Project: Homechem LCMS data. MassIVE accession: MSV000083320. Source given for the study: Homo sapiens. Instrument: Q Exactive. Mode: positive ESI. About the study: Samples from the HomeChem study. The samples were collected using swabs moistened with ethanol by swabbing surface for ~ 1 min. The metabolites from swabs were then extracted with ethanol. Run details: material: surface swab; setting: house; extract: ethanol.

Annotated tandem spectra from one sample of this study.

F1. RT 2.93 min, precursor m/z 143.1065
high (above 33% of base peak): 115.0752 [C6H11O2+ (C2H4 lost)] / 97.0647 [C6H9O+ (C2H6O lost)] / 143.1064 [C8H15O2+ precursor] | mid (8-33%): 107.0854 [C8H11+ (2 H2O lost)] / 85.0648 [C5H9O+ (C3H6O lost)] / 125.0960 / 97.1010 [C7H13+ (CH2O2 lost)] / 83.0855 [C6H11+ (C2H4O2 lost)] | low (below 8%): 83.0492 [C5H7O+ (C3H8O lost)] / 101.0960 [C6H13O+ (C2H2O lost)]
Interpretation: Composition C8H15O2+; not identified further.

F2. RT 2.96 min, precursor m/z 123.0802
high (above 33% of base peak): 123.0802 / 95.0854 [C7H11+ (CO lost)] / 81.0699 [C6H9+ (C2H2O lost)] | mid (8-33%): 95.0490 [C6H7O+ (C2H4 lost)] | low (below 8%): 93.0698 [C7H9+ (CH2O lost)] / 79.0543 [C6H7+ (C2H4O lost)] / 105.0697 [C8H9+ (H2O lost)] / 108.0568 / 81.0335 [C5H5O+ (C3H6 lost)] / 91.0541 [C7H7+ (CH4O lost)]
Interpretation: Composition C8H11O+; not identified further.

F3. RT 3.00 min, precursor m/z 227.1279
high (above 33% of base peak): 227.1275 [C12H19O4+ precursor] / 125.0959 / 97.1011 [C7H13+] | mid (8-33%): 189.1118 [C9H17O4+ (C3H2 lost)] / 107.0854 [C8H11+] / 171.1013 [C9H15O3+ (C3H4O lost)] / 79.0543 [C6H7+] / 83.0855 [C6H11+] / 81.0699 [C6H9+] | low (below 8%): 135.0802 / 109.1010 [C8H13+] / 93.0698 [C7H9+] / 153.0907 [C9H13O2+ (C3H6O2 lost)] / 117.0696 [C9H9+] / 143.1064 [C8H15O2+ (C4H4O2 lost)]
Interpretation: Composition C12H19O4+; not identified further.

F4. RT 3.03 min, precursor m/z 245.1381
high (above 33% of base peak): 97.1010 [C7H13+] / 125.0959 / 245.1379 [C12H21O5+ precursor] / 189.1118 [C9H17O4+ (C3H4O lost)] | mid (8-33%): 107.0854 [C8H11+] / 83.0855 [C6H11+] / 171.1012 [C9H15O3+ (C3H6O2 lost)] / 81.0699 [C6H9+] / 79.0543 [C6H7+] / 135.0801 | low (below 8%): 153.0906 [C9H13O2+ (C3H8O3 lost)] / 93.0698 [C7H9+]
Interpretation: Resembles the [M+H]+ spectrum of Diethyl 2-methyl-3-oxosuccinate (CCOC(=O)C(=O)C(C)C(=O)OCC, m/z 203.0914); the precursor differs by +C3H6. Ion C12H21O5+, neutral C12H20O5. Treat the relationship as a lead only.

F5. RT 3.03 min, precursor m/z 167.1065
high (above 33% of base peak): 109.0647 [C7H9O+ (C3H6O lost)] / 167.1064 [C10H15O2+ precursor] / 107.0854 [C8H11+ (C2H4O2 lost)] / 125.0959 / 149.0959 [C10H13O+ (H2O lost)] | mid (8-33%): 81.0699 [C6H9+ (C4H6O2 lost)] / 121.1010 / 131.0853 [C10H11+ (2 H2O lost)] / 97.1011 [C7H13+ (C3H2O2 lost)] / 79.0543 [C6H7+ (C4H8O2 lost)] / 93.0697 [C7H9+ (C3H6O2 lost)] / 123.0802 / 91.0541 [C7H7+ (C3H8O2 lost)] | low (below 8%): 85.0647 [C5H9O+ (C5H6O lost)] / 105.0698 [C8H9+ (C2H6O2 lost)] / 97.0646 [C6H9O+ (C4H6O lost)] / 95.0854 [C7H11+ (C3H4O2 lost)]
Interpretation: Composition C10H15O2+; not identified further.

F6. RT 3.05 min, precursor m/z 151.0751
high (above 33% of base peak): 123.0802 | mid (8-33%): 105.0697 [C8H9+ (CH2O2 lost)] / 95.0854 [C7H11+ (C2O2 lost)] / 151.0752 [C9H11O2+ precursor] | low (below 8%): 79.0543 [C6H7+ (C3H4O2 lost)] / 81.0699 [C6H9+ (C3H2O2 lost)] / 133.0645 [C9H9O+ (H2O lost)] / 93.0697 [C7H9+ (C2H2O2 lost)]
Interpretation: Composition C9H11O2+; not identified further.

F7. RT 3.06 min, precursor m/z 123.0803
high (above 33% of base peak): 123.0802 | mid (8-33%): 95.0854 [C7H11+ (CO lost)] / 81.0699 [C6H9+ (C2H2O lost)] / 95.0490 [C6H7O+ (C2H4 lost)] | low (below 8%): 79.0543 [C6H7+ (C2H4O lost)] / 93.0698 [C7H9+ (CH2O lost)] / 105.0697 [C8H9+ (H2O lost)]
Interpretation: Composition C8H11O+; not identified further.

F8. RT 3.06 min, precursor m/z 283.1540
high (above 33% of base peak): 99.0439 [C5H7O2+] | mid (8-33%): 283.1527 [C15H23O5+ precursor] / 145.1010 [C11H13+] / 163.1115 [C11H15O+] / 121.1010 / 107.0490 [C7H7O+] / 93.0698 [C7H9+] / 173.0959 [C12H13O+] / 135.1166 [C10H15+] / 97.0647 [C6H9O+] / 79.0543 [C6H7+] | low (below 8%): 81.0699 [C6H9+] / 125.0596 [C7H9O2+] / 165.0908 [C10H13O2+] / 95.0854 [C7H11+] / 83.0492 [C5H7O+] / 107.0853 [C8H11+] / 123.0802
Interpretation: Composition C15H23O5+; not identified further.

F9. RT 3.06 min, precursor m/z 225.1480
high (above 33% of base peak): 207.1376 [C13H19O2+ (H2O lost)] / 189.0907 | mid (8-33%): 137.0959 [C9H13O+ (C4H8O2 lost)] / 99.0439 [C5H7O2+] / 161.0958 [C11H13O+ (C2H8O2 lost)] / 107.0490 [C7H7O+] / 149.0959 [C10H13O+ (C3H8O2 lost)] / 179.1063 [C11H15O2+ (C2H6O lost)] / 171.0801 / 207.1031 / 189.1268 [C13H17O+ (2 H2O lost)] / 95.0490 [C6H7O+] / 133.1009 [C10H13+ (C3H8O3 lost)] / 119.0854 [C9H11+] | low (below 8%): 123.0802 / 165.1271 [C11H17O+ (C2H4O2 lost)] / 107.0854 [C8H11+] / 143.0853 [C11H11+ (C2H10O3 lost)]
Interpretation: C13H21O3+; most likely C13H20O3 as [M+H]+. No structure assigned.

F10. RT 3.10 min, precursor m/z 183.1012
high (above 33% of base peak): 123.0438 [C7H7O2+ (C3H8O lost)] / 95.0490 [C6H7O+ (C4H8O2 lost)] / 123.0802 / 99.0439 [C5H7O2+ (C5H8O lost)] / 165.0907 [C10H13O2+ (H2O lost)] / 125.0595 [C7H9O2+ (C3H6O lost)] / 183.1013 [C10H15O3+ precursor] / 137.0595 [C8H9O2+ (C2H6O lost)] / 109.0646 [C7H9O+ (C3H6O2 lost)] / 137.0958 [C9H13O+ (CH2O2 lost)] / 97.0646 [C6H9O+ (C4H6O2 lost)] | mid (8-33%): 95.0853 [C7H11+ (C3H4O3 lost)] / 155.0701 [C8H11O3+ (C2H4 lost)] / 140.0465 [C7H8O3+•] / 81.0699 [C6H9+] / 93.0697 [C7H9+ (C3H6O3 lost)] / 119.0853 [C9H11+ (CH2O2 + H2O lost)] / 155.1064 [C9H15O2+ (CO lost)]
Interpretation: Composition C10H15O3+; not identified further.

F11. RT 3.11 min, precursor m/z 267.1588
high (above 33% of base peak): 209.1168 [C12H17O3+ (C3H6O lost)] | mid (8-33%): 267.1584 [C15H23O4+ precursor] / 249.1480 [C15H21O3+ (H2O lost)] / 191.1062 [C12H15O2+ (C3H8O2 lost)] / 149.0958 [C10H13O+] / 125.0595 [C7H9O2+] / 121.1009 / 189.1270 [C13H17O+ (C2H6O3 lost)] / 123.0802 / 231.1375 [C15H19O2+ (2 H2O lost)] / 167.1064 [C10H15O2+] / 101.0596 [C5H9O2+] / 163.1114 [C11H15O+] / 207.1376 [C13H19O2+ (C2H4O2 lost)] / 99.0438 [C5H7O2+] | low (below 8%): 111.0802 [C7H11O+] / 107.0853 [C8H11+] / 93.0698 [C7H9+]
Interpretation: Composition C15H23O4+; not identified further.

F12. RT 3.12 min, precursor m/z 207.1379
high (above 33% of base peak): 207.1377 [C13H19O2+ precursor] | mid (8-33%): 149.0959 [C10H13O+ (C3H6O lost)] / 189.1271 [C13H17O+ (H2O lost)] | low (below 8%): 121.0646 [C8H9O+ (C5H10O lost)] / 119.0854 [C9H11+ (C4H8O2 lost)] / 147.1166 [C11H15+ (C2H4O2 lost)] / 165.1272 [C11H17O+ (C2H2O lost)] / 107.0854 [C8H11+] / 147.0802 [C10H11O+ (C3H8O lost)] / 135.0802 / 137.0958 [C9H13O+ (C4H6O lost)] / 161.0959 [C11H13O+ (C2H6O lost)] / 109.0647 [C7H9O+ (C6H10O lost)] / 105.0697 [C8H9+] / 93.0698 [C7H9+] / 123.0802 / 150.1037 [C10H14O+•] / 99.0439 [C5H7O2+]
Interpretation: Composition C13H19O2+; not identified further.

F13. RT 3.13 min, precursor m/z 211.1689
high (above 33% of base peak): 109.1011 [C8H13+] / 135.1166 [C10H15+ (C3H8O2 lost)] / 95.0854 [C7H11+] | mid (8-33%): 175.1479 [C13H19+ (2 H2O lost)] / 119.0854 / 133.1010 [C10H13+ (C3H10O2 lost)] / 107.0854 [C8H11+] / 137.0959 [C9H13O+ (C4H10O lost)] / 193.1584 [C13H21O+ (H2O lost)] / 81.0699 [C6H9+] / 123.0803 / 151.1479 [C11H19+ (C2H4O2 lost)] / 151.1116 [C10H15O+ (C3H8O lost)] / 109.0647 [C7H9O+] / 121.1010 / 93.0697 [C7H9+] / 83.0492 [C5H7O+] / 123.1166 [C9H15+ (C4H8O2 lost)]
Interpretation: Composition C13H23O2+; not identified further.

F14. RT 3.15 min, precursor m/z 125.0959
high (above 33% of base peak): 125.0959 / 81.0699 [C6H9+ (C2H4O lost)] | mid (8-33%): 97.1010 [C7H13+ (CO lost)] / 79.0543 [C6H7+ (C2H6O lost)] / 107.0854 [C8H11+ (H2O lost)] / 83.0491 [C5H7O+ (C3H6 lost)] / 97.0647 [C6H9O+ (C2H4 lost)] | low (below 8%): 83.0856 [C6H11+ (C2H2O lost)] / 91.0541 [C7H7+ (CH6O lost)] / 105.0697 / 95.0854 [C7H11+ (CH2O lost)]
Interpretation: Composition C8H13O+; not identified further.

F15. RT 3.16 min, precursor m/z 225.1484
high (above 33% of base peak): 207.1377 [C13H19O2+ (H2O lost)] | mid (8-33%): 137.0958 [C9H13O+ (C4H8O2 lost)] / 225.1465 [C13H21O3+ precursor] / 99.0440 [C5H7O2+] / 149.0957 [C10H13O+ (C3H8O2 lost)] / 189.1271 [C13H17O+ (2 H2O lost)] / 95.0490 [C6H7O+] | low (below 8%): 109.0647 [C7H9O+] / 127.0751 [C7H11O2+ (C6H10O lost)] / 119.0851 [C9H11+] / 99.0802 [C6H11O+] / 107.0854 [C8H11+] / 165.1276 [C11H17O+ (C2H4O2 lost)] / 95.0854 [C7H11+] / 105.0696 [C8H9+] / 147.1166 [C11H15+ (C2H6O3 lost)] / 97.0646 [C6H9O+] / 135.0800
Interpretation: C13H21O3+; most likely C13H20O3 as [M+H]+. No structure assigned.

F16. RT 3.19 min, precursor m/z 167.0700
high (above 33% of base peak): 139.0751 [C8H11O2+ (CO lost)] / 167.0701 [C9H11O3+ precursor] | mid (8-33%): 107.0854 / 149.0959 / 121.1010 / 93.0697 [C7H9+ (C2H2O3 lost)] / 97.0647 [C6H9O+ (C3H2O2 lost)] / 109.0647 [C7H9O+ (C2H2O2 lost)] / 125.0595 [C7H9O2+ (C2H2O lost)] | low (below 8%): 79.0543 [C6H7+ (C3H4O3 lost)] / 111.0803 [C7H11O+ (C2O2 lost)] / 109.1011 / 81.0699 [C6H9+ (C3H2O3 lost)] / 125.0958
Interpretation: Composition C9H11O3+; not identified further.

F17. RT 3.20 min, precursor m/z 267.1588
high (above 33% of base peak): 209.1169 [C12H17O3+ (C3H6O lost)] / 249.1482 [C15H21O3+ (H2O lost)] / 191.1064 [C12H15O2+ (C3H8O2 lost)] / 267.1580 [C15H23O4+ precursor] / 125.0959 / 189.1271 [C13H17O+ (C2H6O3 lost)] / 99.0439 [C5H7O2+] | mid (8-33%): 149.0959 [C10H13O+] / 123.0803 / 231.1378 [C15H19O2+ (2 H2O lost)] / 207.1378 [C13H19O2+ (C2H4O2 lost)] / 125.0596 [C7H9O2+] / 167.1066 [C10H15O2+] / 163.1115 [C11H15O+] / 111.0803 [C7H11O+] / 97.0647 [C6H9O+] / 181.1221 [C11H17O2+ (C4H6O2 lost)] / 107.0854 [C8H11+]
Interpretation: Composition C15H23O4+; not identified further.

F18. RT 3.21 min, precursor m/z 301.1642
high (above 33% of base peak): 181.1220 [C11H17O2+] / 111.0439 [C6H7O2+] / 163.1115 [C11H15O+] / 191.1063 [C12H15O2+] / 227.1275 [C12H19O4+ (C3H6O2 lost)] / 153.1272 [C10H17O+] / 301.1637 [C15H25O6+ precursor] / 135.1166 [C10H15+] | mid (8-33%): 145.1010 [C11H13+] / 111.0802 [C7H11O+] / 121.1010 / 83.0492 [C5H7O+] / 93.0698 [C7H9+] / 109.1011 [C8H13+] / 173.0959 [C12H13O+] / 209.1168 [C12H17O3+ (C3H8O3 lost)] / 107.0854 [C8H11+] / 81.0699 [C6H9+]
Interpretation: Tentative composition C15H25O6+.

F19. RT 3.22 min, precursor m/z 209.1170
high (above 33% of base peak): 163.1115 [C11H15O+ (CH2O2 lost)] / 209.1169 [C12H17O3+ precursor] / 191.1064 [C12H15O2+ (H2O lost)] / 145.1010 [C11H13+ (CH2O2 + H2O lost)] / 149.0959 [C10H13O+ (C2H4O2 lost)] / 149.0596 [C9H9O2+ (C3H8O lost)] / 121.0647 [C8H9O+ (C4H8O2 lost)] / 109.0647 [C7H9O+] / 177.0544 / 107.0854 [C8H11+] / 93.0698 [C7H9+] / 151.1115 [C10H15O+ (C2H2O2 lost)] / 99.0440 [C5H7O2+] / 125.0595 [C7H9O2+ (C5H8O lost)] / 151.0752 [C9H11O2+ (C3H6O lost)] / 123.0803 / 121.1009 / 135.1165 [C10H15+ (C2H2O3 lost)]
Interpretation: Composition C12H17O3+; not identified further.

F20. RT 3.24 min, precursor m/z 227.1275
high (above 33% of base peak): 121.1010 / 93.0698 [C7H9+] / 79.0543 [C6H7+] / 227.1269 [C12H19O4+ precursor] / 163.1116 [C11H15O+ (CH2O2 + H2O lost)] | mid (8-33%): 139.1114 [C9H15O+ (C3H4O3 lost)] / 81.0699 [C6H9+] / 135.1165 [C10H15+ (C2H4O4 lost)] / 107.0854 [C8H11+] / 125.0959 / 145.1009 [C11H13+ (CH6O4 lost)] / 95.0854 [C7H11+] / 119.0852 [C9H11+] / 135.0802 / 97.0646 [C6H9O+] / 105.0698 [C8H9+] / 91.0541 [C7H7+] / 107.0489 [C7H7O+]
Interpretation: Composition C12H19O4+; not identified further.

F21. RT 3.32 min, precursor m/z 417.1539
high (above 33% of base peak): 167.0700 [C9H11O3+] | mid (8-33%): 181.0492 [C9H9O4+] / 173.0594 [C11H9O2+] / 417.1533 [C22H25O8+ precursor] / 387.1433 [C21H23O7+ (CH2O lost)] / 233.0803 [C13H13O4+] | low (below 8%): 145.0644 [C10H9O+] / 205.0855 [C12H13O3+]
Interpretation: Composition C22H25O8+; not identified further. Class: Furanoid lignans.

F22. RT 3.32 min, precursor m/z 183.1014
high (above 33% of base peak): 137.0595 [C8H9O2+ (C2H6O lost)] / 109.0646 [C7H9O+ (C3H6O2 lost)] | mid (8-33%): 81.0699 [C6H9+] / 95.0490 [C6H7O+ (C4H8O2 lost)] / 183.1015 [C10H15O3+ precursor] | low (below 8%): 123.0438 [C7H7O2+ (C3H8O lost)] / 123.0802 / 99.0439 [C5H7O2+ (C5H8O lost)] / 165.0907 [C10H13O2+ (H2O lost)] / 93.0698 [C7H9+ (C3H6O3 lost)] / 79.0543 [C6H7+]
Interpretation: Composition C10H15O3+; not identified further.

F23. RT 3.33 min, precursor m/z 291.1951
high (above 33% of base peak): 163.1115 [C11H15O+] / 291.1949 [C18H27O3+ precursor] / 205.1221 [C13H17O2+ (C5H10O lost)] | mid (8-33%): 273.1845 [C18H25O2+ (H2O lost)] / 123.0802 / 109.0646 [C7H9O+] / 119.0853 [C9H11+] / 107.0854 [C8H11+] / 149.0958 [C10H13O+] / 99.0439 [C5H7O2+] / 145.1010 [C11H13+] / 135.0801 / 95.0852 [C7H11+] / 93.0698 [C7H9+] / 125.0959 / 189.1272 [C13H17O+] / 159.1167 [C12H15+] / 147.0801 [C10H11O+]
Interpretation: Composition C18H27O3+; not identified further.

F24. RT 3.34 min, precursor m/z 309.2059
high (above 33% of base peak): 99.0439 [C5H7O2+] / 123.0802 / 109.0646 [C7H9O+] / 125.0959 / 121.1010 / 107.0853 [C8H11+] / 291.1947 [C18H27O3+ (H2O lost)] / 163.1115 [C11H15O+] / 93.0698 [C7H9+] / 205.1220 [C13H17O2+] / 145.1009 [C11H13+] / 135.0801 / 119.0855 [C9H11+] / 165.0906 [C10H13O2+] / 149.0961 [C10H13O+] / 139.0748 [C8H11O2+] / 99.0803 [C6H11O+] / 309.2047 [C18H29O4+ precursor]
Interpretation: Composition C18H29O4+; not identified further.

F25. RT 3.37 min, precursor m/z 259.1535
high (above 33% of base peak): 139.1115 [C9H15O+] / 121.1009 / 203.1273 [C10H19O4+ (C3H4O lost)] / 259.1532 [C13H23O5+ precursor] / 81.0699 [C6H9+] / 93.0697 [C7H9+] | mid (8-33%): 97.1010 [C7H13+] / 97.0646 [C6H9O+] / 95.0853 [C7H11+] / 79.0543 [C6H7+] / 111.1166 [C8H15+] / 149.0958 [C10H13O+] / 185.1169 [C10H17O3+ (C3H6O2 lost)] / 83.0491 [C5H7O+] / 107.0853 [C8H11+] | low (below 8%): 131.0853 [C10H11+] / 167.1065 [C10H15O2+ (C3H8O3 lost)]
Interpretation: Tentative composition C13H23O5+.
Candidates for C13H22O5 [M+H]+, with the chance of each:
- 10-(oxiran-2-ylmethoxy)-10-oxodecanoic acid, O=C(O)CCCCCCCCC(=O)OCC1CO1, p=25%
- not listed, p=75%

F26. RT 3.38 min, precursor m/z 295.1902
high (above 33% of base peak): 209.1168 [C12H17O3+ (C5H10O lost)] / 95.0853 [C7H11+] / 295.1880 [C17H27O4+ precursor] / 121.1008 / 125.0595 [C7H9O2+] / 107.0853 [C8H11+] / 93.0697 [C7H9+] / 109.0647 [C7H9O+] / 99.0437 [C5H7O2+] / 277.1791 [C17H25O3+ (H2O lost)] / 81.0698 [C6H9+] / 149.1324 [C11H17+] / 111.0801 [C7H11O+] / 125.0956 / 109.1010 [C8H13+] / 135.0802 / 127.1117 [C8H15O+] / 191.1062 [C12H15O2+]
Interpretation: Composition C17H27O4+; not identified further.

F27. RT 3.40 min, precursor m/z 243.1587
high (above 33% of base peak): 123.1166 [C9H15+] / 81.0699 [C6H9+] / 187.1326 [C10H19O3+ (C3H4O lost)] / 133.1009 [C10H13+] | mid (8-33%): 243.1576 [C13H23O4+ precursor] / 83.0855 [C6H11+] / 123.0803 / 93.0698 [C7H9+] / 151.0750 / 95.0854 [C7H11+] / 105.0698 [C8H9+] / 151.1115 [C10H15O+ (C3H8O3 lost)] / 125.0958 / 111.0803 [C7H11O+] | low (below 8%): 179.0703 / 109.1009 [C8H13+] / 91.0542 [C7H7+] / 107.0853 [C8H11+]
Interpretation: C13H23O4+; most likely C13H22O4 as [M+H]+. No structure assigned.

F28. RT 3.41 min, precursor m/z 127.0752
high (above 33% of base peak): 83.0492 [C5H7O+ (C2H4O lost)] | mid (8-33%): 109.1011 / 81.0699 [C6H9+ (CH2O2 lost)] / 127.0748 [C7H11O2+ precursor] / 109.0646 [C7H9O+ (H2O lost)] | low (below 8%): 99.0803 [C6H11O+ (CO lost)] / 79.0543 [C6H7+ (CH4O2 lost)] / 85.0647 [C5H9O+ (C2H2O lost)]
Interpretation: Composition C7H11O2+; not identified further.

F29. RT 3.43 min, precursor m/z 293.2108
high (above 33% of base peak): 99.0439 [C5H7O2+] / 123.0802 / 125.0959 / 107.0854 [C8H11+] / 127.1115 [C8H15O+] / 149.0960 [C10H13O+] / 93.0698 [C7H9+] / 119.0854 [C9H11+] / 135.0803 / 109.0647 [C7H9O+] / 189.1271 [C13H17O+] / 105.0698 [C8H9+] / 147.1166 [C11H15+] / 275.2002 [C18H27O2+ (H2O lost)] / 95.0854 [C7H11+] / 133.1010 [C10H13+] / 163.1115 [C11H15O+] / 125.0595 [C7H9O2+]
Interpretation: Composition C18H29O3+; not identified further.
